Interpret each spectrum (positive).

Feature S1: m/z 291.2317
(291.232 : 1000)(precursor) (93.070 : 973)(C7H9+) (107.086 : 648)(C8H11+) (79.055 : 610)(C6H7+) (135.117 : 547)(C10H15+) (81.071 : 518)(C6H9+) (121.101 : 467)(C9H13+) (149.133 : 421)(C11H17+) (95.086 : 408)(C7H11+) (67.055 : 401)(C5H7+) (91.055 : 252)(C7H7+) (69.071 : 205)(C5H9+) (55.055 : 203)(C4H7+) (109.102 : 193)(C8H13+) (105.070 : 185)(C8H9+) (133.101 : 171)(C10H13+) (109.065 : 160)(C7H9O+) (119.086 : 159)(C9H11+) (147.117 : 130)(C11H15+) (161.133 : 121)(C12H17+) (163.148 : 104)(C12H19+) (83.086 : 100)(C6H11+) (95.050 : 98)(C6H7O+) (165.127 : 91)(C11H17O+) (145.101 : 88)(C11H13+) (259.206 : 85)(C18H27O+) (131.086 : 82)(C10H11+) (159.117 : 66)(C12H15+) (123.117 : 63)(C9H15+) (235.170 : 60)(C15H23O2+) (53.039 : 58)(C4H5+) (175.148 : 58)(C13H19+) (97.102 : 57)(C7H13+) (241.196 : 55)(C18H25+) (57.071 : 52)(C4H9+) (117.070 : 50)(C9H9+)
What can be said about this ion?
Composition C19H31O2+; not identified further. Likely class: Fatty Acyls. Collision energy 27.5.

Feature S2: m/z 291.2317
(93.070 : 1000)(C7H9+) (79.055 : 738)(C6H7+) (291.232 : 596)(precursor) (135.117 : 557)(C10H15+) (107.086 : 526)(C8H11+) (121.101 : 468)(C9H13+) (81.071 : 447)(C6H9+) (67.055 : 383)(C5H7+) (95.086 : 374)(C7H11+) (149.133 : 359)(C11H17+) (91.055 : 214)(C7H7+) (55.055 : 185)(C4H7+) (69.071 : 177)(C5H9+) (105.070 : 166)(C8H9+) (109.102 : 162)(C8H13+) (119.086 : 142)(C9H11+) (133.101 : 138)(C10H13+) (163.148 : 124)(C12H19+) (259.205 : 116)(C18H27O+) (147.117 : 99)(C11H15+) (161.132 : 89)(C12H17+) (83.086 : 76)(C6H11+) (175.148 : 76)(C13H19+) (241.196 : 75)(C18H25+) (95.050 : 70)(C6H7O+) (131.086 : 56)(C10H11+) (53.040 : 53)(C4H5+) (97.102 : 47)(C7H13+) (143.086 : 44)(C11H11+) (149.096 : 40)(C10H13O+)
Which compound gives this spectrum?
Composition C19H31O2+; not identified further. Likely class: Fatty Acyls. Collision energy 27.5.

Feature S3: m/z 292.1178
(229.086 : 1000)(C14H13O3+) (151.039 : 971)(C8H7O3+) (133.029 : 665)(C8H5O2+) (247.097 : 662)(C14H15O4+) (201.091 : 505)(C13H13O2+) (97.065 : 478)(C6H9O+) (135.044 : 451)(C8H7O2+) (178.050 : 404)(C9H8NO3+) (155.086 : 190)(C12H11+) (211.076 : 185)(C14H11O2+) (121.028 : 169)(C7H5O2+) (177.055 : 166)(C10H9O3+) (147.044 : 126)(C9H7O2+) (165.070 : 124)(C13H9+) (79.055 : 118)(C6H7+) (131.049 : 110)(C9H7O+) (105.034 : 104)(C7H5O+) (158.073 : 102)(C11H10O+•) (274.107 : 102)(C15H16NO4+) (81.034 : 101)(C5H5O+) (77.039 : 100)(C6H5+) (81.071 : 100)(C6H9+) (93.070 : 97)(C7H9+) (163.039 : 96)(C9H7O3+) (148.047 : 95) (107.050 : 91)(C7H7O+) (91.055 : 88)(C7H7+) (145.028 : 87)(C9H5O2+) (70.066 : 84)(C4H8N+) (72.082 : 79)(C4H10N+) (145.101 : 78)(C11H13+) (183.081 : 78)(C13H11O+) (153.070 : 77)(C12H9+) (265.107 : 74)(C14H17O5+) (82.037 : 73) (84.045 : 73)(C4H6NO+)
What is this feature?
Ion C15H18NO5+, likely [M+H]+ of C15H17NO5; structure open. Collision energy 27.5.

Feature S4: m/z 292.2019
(162.091 : 1000)(C10H12NO+) (105.034 : 978)(C7H5O+) (292.202 : 758)(precursor) (100.076 : 295)(C5H10NO+) (163.095 : 128) (134.060 : 82)(C8H8NO+) (106.037 : 66) (114.092 : 60)(C6H12NO+) (70.066 : 52)(C4H8N+) (72.082 : 47)(C4H10N+) (72.045 : 44)(C3H6NO+) (84.081 : 41)(C5H10N+)
Identity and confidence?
Ion C16H26N3O2+, likely [M+H]+ of C16H25N3O2; structure open. Collision energy 27.5.
Candidates for C16H25N3O2 [M+H]+, with the chance of each: 13% CC(=O)NCCCCNCCCNC(=O)c1ccccc1 (in silico); 5% CC(=O)NCCCNCCCCNC(=O)c1ccccc1 (in silico); 82% other

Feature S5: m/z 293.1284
(105.034 : 1000)(C7H5O+) (176.071 : 197)(C10H10NO2+) (148.076 : 161)(C9H10NO+) (81.071 : 67)(C6H9+) (95.086 : 58)(C7H11+) (109.102 : 45) (95.050 : 42)(C6H7O+)
Identity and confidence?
Ion C18H17N2O2+, likely [M+H]+ of C18H16N2O2; structure open. Likely class: Benzene and substituted derivatives. Collision energy 27.5.
Candidates for C18H16N2O2 [M+H]+, with the chance of each: 9% N-[2-(3-ethynylanilino)-2-oxoethyl]-N-methylbenzamide, C#Cc1cccc(NC(=O)CN(C)C(=O)c2ccccc2)c1; 9% CN(CC(=O)c1c[nH]c2ccccc12)C(=O)c1ccccc1 (in silico); 4% N-[1-(3-ethynylanilino)-1-oxopropan-2-yl]benzamide, C#Cc1cccc(NC(=O)C(C)NC(=O)c2ccccc2)c1; 78% other

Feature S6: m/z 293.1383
(219.102 : 1000)(C13H15O3+) (261.112 : 895)(C15H17O4+) (175.076 : 296)(C11H11O2+) (293.138 : 234)(precursor) (189.091 : 85)(C12H13O2+) (201.091 : 81)(C13H13O2+) (133.101 : 55)(C10H13+) (119.086 : 46)(C9H11+) (233.117 : 41)(C14H17O3+) (105.070 : 40)(C8H9+)
Annotation?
Ion C16H21O5+, likely [M+H]+ of C16H20O5; structure open. Collision energy 27.5.

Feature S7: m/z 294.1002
(69.071 : 1000)(C5H9+) (197.073 : 730)(C11H14ClO+) (294.100 : 317)(precursor) (57.071 : 315)(C4H9+ (*C(C)(C)C)) (115.076 : 281)(C6H11O2+) (141.010 : 206)(C7H6ClO+) (129.010 : 143)(C6H6ClO+ (*Oc1ccc(Cl)cc1)) (175.039 : 135) (126.995 : 107)(C6H4ClO+ (*Oc1ccc(Cl)cc1)) (134.060 : 86) (70.078 : 77) (155.026 : 70)(C8H8ClO+) (225.068 : 57)(C12H14ClO2+ (*C(Oc1ccc(Cl)cc1)C(=O)C(C)(C)C)) (99.000 : 43)
Which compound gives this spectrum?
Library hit: Triadimefon; C14H16ClN3O2; [M+H]+; CC(C)(C)C(=O)C(Oc1ccc(Cl)cc1)n1cncn1. Class: Benzenoids > Phenol ethers. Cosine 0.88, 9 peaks. Collision energy 27.5.

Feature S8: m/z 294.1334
(194.045 : 1000)(C9H8NO4+) (167.034 : 749)(C8H7O4+) (149.023 : 498)(C8H5O3+) (123.044 : 279)(C7H7O2+) (249.112 : 164)(C14H17O4+) (231.102 : 91)(C14H15O3+) (177.042 : 79) (151.039 : 78)(C8H7O3+) (294.133 : 65)(precursor) (164.047 : 49)
What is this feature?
Ion C15H20NO5+, likely [M+H]+ of C15H19NO5; structure open. Collision energy 27.5.

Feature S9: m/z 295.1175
(167.034 : 1000)(C8H7O4+) (149.023 : 653)(C8H5O3+) (249.112 : 499)(C14H17O4+) (195.029 : 407)(C9H7O5+) (231.102 : 218)(C14H15O3+) (151.039 : 176)(C8H7O3+) (120.081 : 77) (277.108 : 57)(C15H17O5+) (95.086 : 54)(C7H11+) (207.065 : 54)(C11H11O4+) (175.039 : 51)(C10H7O3+) (189.054 : 47)(C11H9O3+) (267.124 : 44) (70.066 : 42)
What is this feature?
Ion C15H19O6+, likely [M+H]+ of C15H18O6; structure open. Collision energy 27.5.

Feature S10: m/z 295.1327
(175.039 : 1000)(C10H7O3+) (295.133 : 319)(precursor) (147.044 : 214)(C9H7O2+) (91.055 : 142)(C7H7+) (121.101 : 127)(C9H13+) (253.086 : 78)(C16H13O3+) (119.049 : 61)(C8H7O+) (189.055 : 56)(C11H9O3+) (105.070 : 52)(C8H9+) (107.086 : 48)(C8H11+) (95.086 : 41)(C7H11+)
Which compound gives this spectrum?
Composition C19H19O3+; not identified further. Collision energy 27.5.

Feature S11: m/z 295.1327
(175.039 : 1000)(C10H7O3+) (147.044 : 236)(C9H7O2+) (295.133 : 225)(precursor) (91.055 : 155)(C7H7+) (121.101 : 116) (119.049 : 64)(C8H7O+) (189.055 : 55)(C11H9O3+) (253.086 : 55)
What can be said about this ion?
Level 3: related to the [M+H]+ ion of 8-geranylumbelliferone, CC(C)=CCCC(C)=CCc1c(O)ccc2ccc(=O)oc12, with -H4 (-4.0313 Da). Ion C19H19O3+, neutral C19H18O3. Probably four fewer hydrogens (two more double bonds or rings); the site is not known. The formula is firmer than the structure. Collision energy 27.5.

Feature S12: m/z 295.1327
(175.039 : 1000)(C10H7O3+) (295.133 : 283)(precursor) (147.044 : 245)(C9H7O2+) (91.055 : 156)(C7H7+) (121.101 : 113) (253.086 : 65) (119.050 : 58)(C8H7O+) (189.055 : 55)(C11H9O3+) (105.070 : 40)(C8H9+)
Best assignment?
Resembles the [M+H]+ spectrum of 8-geranylumbelliferone (CC(C)=CCCC(C)=CCc1c(O)ccc2ccc(=O)oc12, m/z 299.1642); the precursor differs by -H4. Formula C19H18O3, [M+H]+. Suggests four fewer hydrogens (two more double bonds or rings). The scaffold is a hypothesis. Collision energy 27.5.

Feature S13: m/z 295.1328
(175.039 : 1000)(C10H7O3+) (295.133 : 309)(precursor) (147.044 : 203)(C9H7O2+) (121.101 : 124)(C9H13+) (91.055 : 122)(C7H7+) (253.086 : 61)(C16H13O3+) (119.049 : 52)(C8H7O+) (189.055 : 52)(C11H9O3+) (105.070 : 46)(C8H9+)
What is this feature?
Composition C19H19O3+; not identified further. Collision energy 27.5.

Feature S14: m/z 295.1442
(144.081 : 1000)(C10H10N+) (121.029 : 518)(C7H5O2+) (175.123 : 197)(C11H15N2+) (132.081 : 84)(C9H10N+) (175.039 : 60)
Which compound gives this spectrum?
Ion C18H19N2O2+, likely [M+H]+ of C18H18N2O2; structure open. Collision energy 27.5.
Candidates for C18H18N2O2 [M+H]+, with the chance of each: 16% CN(CCc1c[nH]c2ccccc12)C(=O)c1ccccc1O (in silico); 84% other

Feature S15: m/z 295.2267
(179.143 : 1000)(C12H19O+) (67.055 : 897)(C5H7+) (93.071 : 774)(C7H9+) (81.071 : 757)(C6H9+) (79.055 : 586)(C6H7+) (277.216 : 550)(C18H29O2+) (107.086 : 541)(C8H11+) (109.102 : 530)(C8H13+) (95.086 : 527)(C7H11+) (55.055 : 485)(C4H7+) (135.117 : 462)(C10H15+) (121.101 : 440)(C9H13+) (71.086 : 432)(C5H11+) (99.081 : 360)(C6H11O+) (91.055 : 323)(C7H7+) (175.039 : 290) (105.070 : 284)(C8H9+) (69.071 : 265)(C5H9+) (83.086 : 244)(C6H11+) (125.096 : 197)(C8H13O+) (133.101 : 185)(C10H13+) (83.050 : 171)(C5H7O+) (97.102 : 168)(C7H13+) (119.086 : 155)(C9H11+) (149.132 : 151)(C11H17+) (95.049 : 137)(C6H7O+) (161.133 : 137)(C12H17+) (151.112 : 129)(C10H15O+) (189.112 : 114) (97.065 : 112)(C6H9O+) (107.049 : 108)(C7H7O+) (57.034 : 94)(C3H5O+) (147.117 : 92)(C11H15+) (259.205 : 88)(C18H27O+) (147.044 : 86) (163.113 : 75)(C11H15O+)
Which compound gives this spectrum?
Ion C18H31O3+, likely [M+H]+ of C18H30O3; structure open. Collision energy 27.5.

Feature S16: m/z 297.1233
(158.060 : 1000)(C10H8NO+) (105.034 : 735)(C7H5O+) (130.065 : 374)(C9H8N+) (146.060 : 206)(C9H8NO+) (177.018 : 111) (279.113 : 92)(C17H15N2O2+) (157.076 : 77)(C10H9N2+) (147.044 : 52)(C9H7O2+) (95.050 : 45)(C6H7O+) (70.066 : 43)(C4H8N+)
Identity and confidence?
Composition C17H17N2O3+; not identified further. Collision energy 27.5.

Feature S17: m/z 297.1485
(297.148 : 1000)(precursor) (175.039 : 897)(C10H7O3+) (199.039 : 332)(C12H7O3+) (213.055 : 279)(C13H9O3+) (107.086 : 255)(C8H11+) (135.117 : 246)(C10H15+) (163.039 : 227)(C9H7O3+) (93.070 : 217)(C7H9+) (189.055 : 195)(C11H9O3+) (147.044 : 186)(C9H7O2+) (91.055 : 164)(C7H7+) (201.055 : 121)(C12H9O3+) (81.071 : 104)(C6H9+) (109.102 : 103)(C8H13+) (69.071 : 94)(C5H9+) (241.086 : 93)(C15H13O3+) (227.070 : 88)(C14H11O3+) (187.039 : 83)(C11H7O3+) (95.086 : 81)(C7H11+) (67.055 : 66)(C5H7+) (171.044 : 61)(C11H7O2+) (79.055 : 60)(C6H7+) (215.070 : 59)(C13H11O3+) (123.117 : 58)(C9H15+) (255.103 : 58)(C16H15O3+) (55.055 : 53)(C4H7+) (69.899 : 53) (119.049 : 53)(C8H7O+) (203.070 : 52)(C12H11O3+) (159.044 : 46)(C10H7O2+) (107.049 : 41)(C7H7O+) (105.070 : 39)(C8H9+) (185.060 : 39)(C12H9O2+) (105.034 : 38)(C7H5O+) (121.101 : 38)(C9H13+) (173.060 : 38)(C11H9O2+)
Identity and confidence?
Composition C19H21O3+; not identified further. Likely class: Prenol lipids. Collision energy 27.5.

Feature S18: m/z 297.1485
(297.148 : 1000)(precursor) (255.138 : 712)(C17H19O2+) (213.091 : 476)(C14H13O2+) (255.102 : 449)(C16H15O3+) (227.107 : 177)(C15H15O2+) (185.096 : 133)(C13H13O+) (237.127 : 89)(C17H17O+) (240.114 : 54) (157.101 : 43)(C12H13+) (212.084 : 41) (175.039 : 40)(C10H7O3+) (269.154 : 37)(C18H21O2+) (225.091 : 35)(C15H13O2+) (227.141 : 34) (142.078 : 31) (209.096 : 31)(C15H13O+) (195.080 : 29)(C14H11O+)
Identity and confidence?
Composition C19H21O3+; not identified further. Collision energy 27.5.

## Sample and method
Source given for the study: Citrus trifoliata
Mass spectrometer: Q Exactive
Data set: Reference metabolome of Citrus trifoliata, several tissues, redundant spectra removed
